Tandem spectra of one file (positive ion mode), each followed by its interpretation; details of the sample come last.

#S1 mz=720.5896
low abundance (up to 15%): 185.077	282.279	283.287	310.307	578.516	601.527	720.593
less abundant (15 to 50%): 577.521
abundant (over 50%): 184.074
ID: [M+H]+ of PC O-32:0, C40H82NO7P (rule-based lipid annotation). Sum composition; the individual chains are not resolved. RT = 8.7 min.
Peaks:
m/z 720.593 precursor
m/z 577.521 C37H69O4+
m/z 282.279 C18H36NO+
m/z 184.074 C5H15NO4P+

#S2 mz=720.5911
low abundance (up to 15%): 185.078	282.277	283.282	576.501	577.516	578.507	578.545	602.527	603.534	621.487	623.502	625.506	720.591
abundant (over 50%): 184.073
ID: [M+H]+ of PC O-32:0, C40H82NO7P (rule-based lipid annotation). RT = 9.6 min.
Peaks:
m/z 720.591 precursor
m/z 184.073 C5H15NO4P+

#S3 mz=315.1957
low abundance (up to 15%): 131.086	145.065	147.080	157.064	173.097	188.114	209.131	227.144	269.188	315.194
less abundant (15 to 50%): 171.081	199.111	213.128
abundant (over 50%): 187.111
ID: Putatively 1,4a-dimethyl-9-oxo-7-propan-2-yl-3,4,10,10a-tetrahydro-2H-phenanthrene-1-carboxylic acid (C20H26O3, [M+H]+): CC(C)c1ccc2c(c1)C(=O)CC1C(C)(C(=O)O)CCCC21C. RT = 6.8 min.
Peaks:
m/z 315.194 precursor
m/z 227.144 C16H19O+
m/z 213.128 C15H17O+
m/z 199.111 C14H15O+
m/z 187.111 C13H15O+
m/z 173.097 C12H13O+
m/z 171.081 C12H11O+
m/z 157.064 C11H9O+
m/z 147.080 C10H11O+
m/z 145.065 C10H9O+
m/z 131.086 C10H11+

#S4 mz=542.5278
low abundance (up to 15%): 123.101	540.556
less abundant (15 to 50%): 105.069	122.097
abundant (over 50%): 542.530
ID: Composition C37H68NO+; not identified further. Confidence 0.98. RT = 11.1 min.
Peaks:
m/z 542.530 precursor
m/z 122.097 C8H12N+
m/z 105.069 C8H9+

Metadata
Source given for the study: food metagenome
MS platform: maXis
Sample metadata: method: C18 reverse phase UHPLC, ESI positive, Bruker maXis impact HD; food category: food_source_plant; setting: solid material, frozen; material: Black_brown_or_Bayo_beans_dry_cooked_NS_as_to_fat_added_in_cooking; extract: ethanol-water (19:1)
Dataset: GFOP - Food - Beverage - Data set 1
